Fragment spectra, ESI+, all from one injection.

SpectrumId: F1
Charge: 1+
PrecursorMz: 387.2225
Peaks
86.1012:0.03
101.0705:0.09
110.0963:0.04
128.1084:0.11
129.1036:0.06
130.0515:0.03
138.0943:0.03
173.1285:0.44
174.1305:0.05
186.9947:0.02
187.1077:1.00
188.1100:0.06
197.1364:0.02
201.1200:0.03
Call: Ion C17H31N4O6+, likely [M+H]+ of C17H30N4O6; structure open. (p = 0.94). RT = 0.7 min

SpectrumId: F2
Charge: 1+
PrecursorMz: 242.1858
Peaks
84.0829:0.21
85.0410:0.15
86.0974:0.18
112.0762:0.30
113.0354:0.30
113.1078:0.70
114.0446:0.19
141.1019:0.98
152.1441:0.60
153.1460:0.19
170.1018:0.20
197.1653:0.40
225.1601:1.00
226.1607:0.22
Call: Ion C12H24N3O2+, likely [M+H]+ of C12H23N3O2; structure open. (p = 0.82). RT = 0.7 min.
Chance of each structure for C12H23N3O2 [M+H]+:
3-(4-aminobutyl)-6-(2-methylpropyl)piperazine-2,5-dione, CC(C)CC1NC(=O)C(CCCCN)NC1=O, p=25%
3-(4-aminobutyl)-6-[(2S)-butan-2-yl]piperazine-2,5-dione, CCC(C)C1NC(=O)C(CCCCN)NC1=O (in silico), p=6%
something else, p=69%

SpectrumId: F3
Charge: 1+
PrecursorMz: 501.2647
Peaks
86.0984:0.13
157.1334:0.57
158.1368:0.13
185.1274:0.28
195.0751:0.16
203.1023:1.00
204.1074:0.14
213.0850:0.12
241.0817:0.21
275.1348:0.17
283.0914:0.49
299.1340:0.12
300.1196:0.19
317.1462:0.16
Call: Ion C21H37N6O8+, likely [M+H]+ of C21H36N6O8; structure open. Likely class: Polypeptides. (p = 0.96). RT = 0.8 min.
Chance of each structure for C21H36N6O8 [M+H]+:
CC(C)CC(NC(=O)C(C)N)C(=O)NC(CC(N)=O)C(=O)N1CCCC1C(=O)NC(CO)C(=O)O (in silico), p=7%
CCC(C)C(NC(=O)C(C)N)C(=O)NC(CC(N)=O)C(=O)N1CCCC1C(=O)NC(CO)C(=O)O (in silico), p=4%
something else, p=89%

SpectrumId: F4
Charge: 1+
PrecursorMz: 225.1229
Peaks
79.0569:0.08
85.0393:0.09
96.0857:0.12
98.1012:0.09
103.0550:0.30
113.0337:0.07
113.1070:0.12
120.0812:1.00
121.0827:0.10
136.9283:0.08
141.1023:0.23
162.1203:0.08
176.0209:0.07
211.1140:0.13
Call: The ion is C11H17N2O3+. Likely class: Carboxylic acids and derivatives. (p = 0.97). RT = 1.0 min.
Chance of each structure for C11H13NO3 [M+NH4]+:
N-acetylphenylalanine, CC(=O)NC(Cc1ccccc1)C(=O)O, p=11%
something else, p=89%

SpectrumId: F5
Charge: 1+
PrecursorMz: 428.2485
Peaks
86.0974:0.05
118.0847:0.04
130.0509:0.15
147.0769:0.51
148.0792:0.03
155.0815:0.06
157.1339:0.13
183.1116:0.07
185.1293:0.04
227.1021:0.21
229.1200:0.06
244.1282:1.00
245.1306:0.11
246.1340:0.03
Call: Ion C19H34N5O6+, likely [M+H]+ of C19H33N5O6; structure open. Likely class: Polypeptides. (p = 0.96). RT = 1.1 min.
Chance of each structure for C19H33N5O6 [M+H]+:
CCC(C)C(NC(=O)C(C)N)C(=O)N1CCCC1C(=O)NC(CCC(N)=O)C(=O)O (in silico), p=14%
CC(C)CC(NC(=O)C(C)N)C(=O)N1CCCC1C(=O)NC(CCC(N)=O)C(=O)O (in silico), p=9%
something else, p=77%

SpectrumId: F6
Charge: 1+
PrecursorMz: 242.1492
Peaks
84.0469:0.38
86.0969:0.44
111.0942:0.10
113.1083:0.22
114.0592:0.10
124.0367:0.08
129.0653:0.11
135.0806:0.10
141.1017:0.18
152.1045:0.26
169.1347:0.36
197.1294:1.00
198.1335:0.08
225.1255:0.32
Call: Ion C11H20N3O3+, likely [M+H]+ of C11H19N3O3; structure open. Likely class: Carboxylic acids and derivatives. (p = 0.90). RT = 1.3 min.
Chance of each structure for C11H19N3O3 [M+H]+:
CC(C)CC1NC(=O)C(CCC(N)=O)NC1=O, p=51%
3-(5-butan-2-yl-3,6-dioxopiperazin-2-yl)propanamide, CCC(C)C1NC(=O)C(CCC(N)=O)NC1=O (in silico), p=4%
something else, p=45%

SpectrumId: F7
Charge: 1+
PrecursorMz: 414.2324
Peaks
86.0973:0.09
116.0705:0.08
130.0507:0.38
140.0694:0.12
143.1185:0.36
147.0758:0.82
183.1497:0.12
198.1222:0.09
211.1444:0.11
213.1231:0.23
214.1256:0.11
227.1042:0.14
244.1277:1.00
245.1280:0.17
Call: Ion C18H32N5O6+, likely [M+H]+ of C18H31N5O6; structure open. Likely class: Polypeptides. (p = 0.96). RT = 1.3 min.
Chance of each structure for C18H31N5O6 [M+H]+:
CCC(C)C(NC(=O)CN)C(=O)N1CCCC1C(=O)NC(CCC(N)=O)C(=O)O (in silico), p=11%
CC(C)CC(NC(=O)CN)C(=O)N1CCCC1C(=O)NC(CCC(N)=O)C(=O)O (in silico), p=10%
something else, p=79%

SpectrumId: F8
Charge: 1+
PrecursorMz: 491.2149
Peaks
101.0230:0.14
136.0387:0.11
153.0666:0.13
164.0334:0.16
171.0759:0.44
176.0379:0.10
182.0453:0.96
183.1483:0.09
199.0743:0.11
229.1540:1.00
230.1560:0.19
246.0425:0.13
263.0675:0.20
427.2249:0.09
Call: Ion C20H35N4O8S+, likely [M+H]+ of C20H34N4O8S; structure open. Likely class: Polypeptides. (p = 0.95). RT = 1.6 min

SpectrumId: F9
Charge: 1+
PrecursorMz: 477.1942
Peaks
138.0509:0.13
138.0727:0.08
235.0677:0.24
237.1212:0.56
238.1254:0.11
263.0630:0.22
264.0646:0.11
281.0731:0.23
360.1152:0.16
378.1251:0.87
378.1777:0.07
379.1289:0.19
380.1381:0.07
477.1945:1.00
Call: Ion C20H30N4NaO8+, likely [M+Na]+ of C20H30N4O8; structure open. Likely class: Polypeptides. (p = 0.92). RT = 2.6 min.
Chance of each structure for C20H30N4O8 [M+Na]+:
CC(C)C(NC(=O)C1CCCN1C(=O)C(CCC(=O)O)NC(=O)C1CCC(=O)N1)C(=O)O (in silico), p=23%
something else, p=77%

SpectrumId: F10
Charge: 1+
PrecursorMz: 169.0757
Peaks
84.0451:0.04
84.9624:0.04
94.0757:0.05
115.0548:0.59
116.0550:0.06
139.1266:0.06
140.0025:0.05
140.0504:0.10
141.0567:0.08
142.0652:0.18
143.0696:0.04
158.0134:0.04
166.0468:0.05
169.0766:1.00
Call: Ion C11H9N2+, likely [M+H]+ of C11H8N2; structure open. Likely class: Indoles and derivatives. (p = 0.98). RT = 3.2 min.
Chance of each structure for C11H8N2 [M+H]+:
Carboline, c1ccc2c(c1)[nH]c1ncccc12, p=12%
Norharman, c1ccc2c(c1)[nH]c1cnccc12, p=7%
6H-pyrrolo[2,3-f]quinoline, c1c[nH]c2ccc3ccnc3c2c1, p=3%
something else, p=78%

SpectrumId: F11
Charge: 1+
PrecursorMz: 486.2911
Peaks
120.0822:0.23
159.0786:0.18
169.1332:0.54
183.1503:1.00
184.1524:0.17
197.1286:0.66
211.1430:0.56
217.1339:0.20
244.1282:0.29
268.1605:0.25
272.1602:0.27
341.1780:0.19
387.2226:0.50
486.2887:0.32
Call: Ion C22H40N5O7+, likely [M+H]+ of C22H39N5O7; structure open. Likely class: Polypeptides. (p = 0.93). RT = 3.3 min

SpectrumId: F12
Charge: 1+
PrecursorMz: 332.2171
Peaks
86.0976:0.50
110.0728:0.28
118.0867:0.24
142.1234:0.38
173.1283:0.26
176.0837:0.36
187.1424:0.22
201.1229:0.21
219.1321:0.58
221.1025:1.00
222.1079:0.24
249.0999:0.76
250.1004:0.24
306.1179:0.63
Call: Ion C15H30N3O5+, likely [M+H]+ of C15H29N3O5; structure open. (p = 0.96). RT = 3.3 min

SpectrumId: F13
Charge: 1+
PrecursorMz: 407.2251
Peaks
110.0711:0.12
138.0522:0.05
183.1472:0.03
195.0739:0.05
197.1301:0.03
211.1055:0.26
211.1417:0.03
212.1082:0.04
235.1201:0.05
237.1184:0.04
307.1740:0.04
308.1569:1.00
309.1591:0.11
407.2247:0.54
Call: Ion C18H32N4NaO5+, likely [M+Na]+ of C18H32N4O5; structure open. Likely class: Polypeptides. (p = 0.97). RT = 3.5 min.
Chance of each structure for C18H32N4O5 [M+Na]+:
CCC(C)C(N)C(=O)NCC(=O)N1CCCC1C(=O)NC(C(=O)O)C(C)C (in silico), p=9%
CC(C)CC(N)C(=O)NCC(=O)N1CCCC1C(=O)NC(C(=O)O)C(C)C (in silico), p=7%
something else, p=84%

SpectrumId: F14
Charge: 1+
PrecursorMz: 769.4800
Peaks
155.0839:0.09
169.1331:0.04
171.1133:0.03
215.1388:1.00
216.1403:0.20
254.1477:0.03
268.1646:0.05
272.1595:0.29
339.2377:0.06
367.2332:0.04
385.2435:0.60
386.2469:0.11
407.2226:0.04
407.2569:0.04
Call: The ion is C36H65N8O10+. Likely class: Polypeptides. (p = 0.99). RT = 3.6 min

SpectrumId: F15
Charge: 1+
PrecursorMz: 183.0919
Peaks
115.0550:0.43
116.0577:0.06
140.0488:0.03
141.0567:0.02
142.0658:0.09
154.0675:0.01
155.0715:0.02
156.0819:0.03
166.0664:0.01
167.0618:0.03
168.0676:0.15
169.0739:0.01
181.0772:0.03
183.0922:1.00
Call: C12H10N2, seen as [M+H]+; assigned to Harman, Cc1nccc2c1[nH]c1ccccc12. Likely class: Harmala alkaloids. (p = 0.91). RT = 3.8 min.
Chance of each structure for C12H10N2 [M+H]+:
Harman, Cc1nccc2c1[nH]c1ccccc12, p=91%
something else, p=9%

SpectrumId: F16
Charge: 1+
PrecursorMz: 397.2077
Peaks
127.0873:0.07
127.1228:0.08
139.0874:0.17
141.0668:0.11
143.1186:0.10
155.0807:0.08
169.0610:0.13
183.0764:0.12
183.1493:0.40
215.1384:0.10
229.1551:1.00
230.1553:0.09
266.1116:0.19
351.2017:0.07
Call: Ion C18H29N4O6+, likely [M+H]+ of C18H28N4O6; structure open. Likely class: Polypeptides. (p = 0.94). RT = 3.8 min.
Chance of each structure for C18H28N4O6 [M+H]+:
CCC(C)C(NC(=O)C1CCCN1C(=O)CNC(=O)C1CCC(=O)N1)C(=O)O (in silico), p=12%
CC(C)CC(NC(=O)C1CCCN1C(=O)CNC(=O)C1CCC(=O)N1)C(=O)O (in silico), p=6%
something else, p=82%

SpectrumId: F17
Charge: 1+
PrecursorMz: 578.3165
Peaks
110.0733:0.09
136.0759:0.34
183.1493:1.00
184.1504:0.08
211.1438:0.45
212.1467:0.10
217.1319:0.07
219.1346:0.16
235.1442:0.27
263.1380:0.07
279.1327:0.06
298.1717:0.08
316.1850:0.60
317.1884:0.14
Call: Ion C28H44N5O8+, likely [M+H]+ of C28H43N5O8; structure open. (p = 0.95). RT = 3.9 min

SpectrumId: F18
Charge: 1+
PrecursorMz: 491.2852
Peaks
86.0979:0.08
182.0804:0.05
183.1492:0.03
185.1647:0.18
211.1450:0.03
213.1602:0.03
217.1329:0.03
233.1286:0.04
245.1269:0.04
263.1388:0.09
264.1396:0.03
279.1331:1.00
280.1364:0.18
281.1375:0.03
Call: Ion C25H39N4O6+, likely [M+H]+ of C25H38N4O6; structure open. (p = 0.97). RT = 4.0 min.
Chance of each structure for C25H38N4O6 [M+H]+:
CCC(C)C(NC(=O)C(N)C(C)C)C(=O)N1CCCC1C(=O)NC(Cc1ccc(O)cc1)C(=O)O (in silico), p=5%
CC(C)CC(N)C(=O)NC(C(=O)N1CCCC1C(=O)NC(Cc1ccc(O)cc1)C(=O)O)C(C)C (in silico), p=3%
CCC(C)C(N)C(=O)NC(C(=O)N1CCCC1C(=O)NC(Cc1ccc(O)cc1)C(=O)O)C(C)C (in silico), p=3%
CC(C)CC(NC(=O)C(N)C(C)C)C(=O)N1CCCC1C(=O)NC(Cc1ccc(O)cc1)C(=O)O (in silico), p=3%
something else, p=86%

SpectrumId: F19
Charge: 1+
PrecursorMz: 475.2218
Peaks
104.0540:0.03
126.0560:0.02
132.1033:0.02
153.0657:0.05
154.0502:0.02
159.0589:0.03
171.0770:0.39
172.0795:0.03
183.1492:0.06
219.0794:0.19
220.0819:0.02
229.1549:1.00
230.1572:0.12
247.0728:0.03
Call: The ion is C20H35N4O7S+. (p = 1.00). RT = 4.1 min

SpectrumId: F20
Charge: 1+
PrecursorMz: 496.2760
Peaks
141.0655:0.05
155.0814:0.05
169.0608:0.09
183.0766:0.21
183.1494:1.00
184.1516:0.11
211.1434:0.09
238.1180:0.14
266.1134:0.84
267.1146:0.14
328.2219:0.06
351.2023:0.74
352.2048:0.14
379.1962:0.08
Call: Ion C23H38N5O7+, likely [M+H]+ of C23H37N5O7; structure open. Likely class: Polypeptides. (p = 0.99). RT = 4.3 min.
Chance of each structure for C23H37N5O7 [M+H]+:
CCC(C)C(NC(=O)C1CCCN1C(=O)CNC(=O)C1CCC(=O)N1)C(=O)NC(C(=O)O)C(C)C (in silico), p=15%
CC(C)CC(NC(=O)C1CCCN1C(=O)CNC(=O)C1CCC(=O)N1)C(=O)NC(C(=O)O)C(C)C (in silico), p=4%
something else, p=81%

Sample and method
Source: Staphylococcus aureus
MS platform: maxis
Preparation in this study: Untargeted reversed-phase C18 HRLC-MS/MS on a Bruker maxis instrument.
Sample: medium: CA-MHB
Data set: UCSD U01 iARM Preliminary Metabolomics Untargeted RP-C18
Accession: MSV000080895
